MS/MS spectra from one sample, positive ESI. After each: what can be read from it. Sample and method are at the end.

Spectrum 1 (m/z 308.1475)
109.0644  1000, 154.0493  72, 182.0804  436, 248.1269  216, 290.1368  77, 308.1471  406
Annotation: Ion C16H22NO5+, likely [M+H]+ of C16H21NO5; structure open. Retention 3.7 min.
Fragment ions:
308.1471 precursor
290.1368 C16H20NO4+
248.1269 C14H18NO3+
182.0804 C9H12NO3+
154.0493 C7H8NO3+
109.0644 C7H9O+

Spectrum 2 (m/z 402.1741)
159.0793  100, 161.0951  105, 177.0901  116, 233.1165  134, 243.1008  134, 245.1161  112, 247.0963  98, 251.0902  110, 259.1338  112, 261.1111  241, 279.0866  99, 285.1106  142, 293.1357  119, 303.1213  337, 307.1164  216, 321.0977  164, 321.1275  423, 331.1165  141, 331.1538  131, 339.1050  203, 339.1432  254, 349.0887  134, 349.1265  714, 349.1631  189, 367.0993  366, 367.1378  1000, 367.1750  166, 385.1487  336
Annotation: Ion C18H28NO9+, likely [M+NH4]+ of C18H24O9; structure open. Retention 3.8 min.
Fragment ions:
385.1487 C18H25O9+
367.1378 C18H23O8+
349.1265 C18H21O7+
339.1432 C17H23O7+
339.1050 C16H19O8+
331.1165 C18H19O6+
307.1164 C16H19O6+
303.1213 C17H19O5+
285.1106 C17H17O4+
261.1111 C15H17O4+
251.0902 C13H15O5+
245.1161 C15H17O3+
243.1008 C15H15O3+
233.1165 C14H17O3+
177.0901 C11H13O2+
161.0951 C11H13O+
159.0793 C11H11O+

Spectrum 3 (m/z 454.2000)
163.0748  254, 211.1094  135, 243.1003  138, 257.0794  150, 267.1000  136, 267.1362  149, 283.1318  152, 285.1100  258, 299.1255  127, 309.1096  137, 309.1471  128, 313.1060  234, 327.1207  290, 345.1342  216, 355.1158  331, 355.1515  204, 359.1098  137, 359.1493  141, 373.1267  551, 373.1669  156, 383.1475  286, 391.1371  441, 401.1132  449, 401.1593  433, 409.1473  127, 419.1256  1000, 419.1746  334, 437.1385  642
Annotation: Not annotated. Retention 4.0 min.

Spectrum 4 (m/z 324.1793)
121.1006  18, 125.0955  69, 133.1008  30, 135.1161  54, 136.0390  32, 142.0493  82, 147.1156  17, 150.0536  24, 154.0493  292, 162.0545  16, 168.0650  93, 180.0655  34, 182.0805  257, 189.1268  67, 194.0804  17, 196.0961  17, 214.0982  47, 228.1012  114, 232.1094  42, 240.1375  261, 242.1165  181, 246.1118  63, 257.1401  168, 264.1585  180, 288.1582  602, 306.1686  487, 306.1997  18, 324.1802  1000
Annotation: Ion C17H26NO5+, likely [M+H]+ of C17H25NO5; structure open. Retention 4.2 min.
Fragment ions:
324.1802 precursor
306.1686 C17H24NO4+
288.1582 C17H22NO3+
264.1585 C15H22NO3+
257.1401 C16H19NO2+•
246.1118 C14H16NO3+
242.1165 C15H16NO2+
240.1375 C16H18NO+
228.1012 C14H14NO2+
189.1268 C13H17O+
182.0805 C9H12NO3+
180.0655 C9H10NO3+
168.0650 C8H10NO3+
154.0493 C7H8NO3+
150.0536 C8H8NO2+
142.0493 C6H8NO3+
136.0390 C7H6NO2+
135.1161 C10H15+
133.1008 C10H13+
125.0955 C8H13O+

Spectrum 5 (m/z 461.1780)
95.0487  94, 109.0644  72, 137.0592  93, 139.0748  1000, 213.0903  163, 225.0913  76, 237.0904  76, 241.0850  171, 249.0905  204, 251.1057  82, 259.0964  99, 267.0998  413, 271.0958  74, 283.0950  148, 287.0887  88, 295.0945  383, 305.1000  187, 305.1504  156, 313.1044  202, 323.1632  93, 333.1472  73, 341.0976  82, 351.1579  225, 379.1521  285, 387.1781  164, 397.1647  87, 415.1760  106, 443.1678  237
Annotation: The ion is C24H29O9+. Retention 4.2 min.
Fragment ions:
443.1678 C24H27O8+
387.1781 C22H27O6+
379.1521 C23H23O5+
351.1579 C22H23O4+
333.1472 C22H21O3+
323.1632 C21H23O3+
313.1044 C18H17O5+
305.1000 C16H17O6+
295.0945 C18H15O4+
283.0950 C17H15O4+
271.0958 C16H15O4+
267.0998 C17H15O3+
259.0964 C15H15O4+
251.1057 C17H15O2+
249.0905 C17H13O2+
241.0850 C15H13O3+
237.0904 C16H13O2+
213.0903 C14H13O2+
139.0748 C8H11O2+
137.0592 C8H9O2+
109.0644 C7H9O+
95.0487 C6H7O+

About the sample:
Source given for the study: environmental samples
Instrument: Q Exactive
Preparation in this study: Soil water solid phase extraction (PPL), eluted with methanol; reverse phase C18 LC-MS/MS, Q Exactive, positive electrospray.
Study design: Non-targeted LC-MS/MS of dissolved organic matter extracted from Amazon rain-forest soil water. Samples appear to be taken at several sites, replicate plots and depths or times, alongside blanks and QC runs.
Setting: Amazon rain-forest soil
Method: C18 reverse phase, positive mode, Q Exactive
Extract: solid phase extraction (PPL), methanol
Material: soil dissolved organic matter
Study: Soil DOM
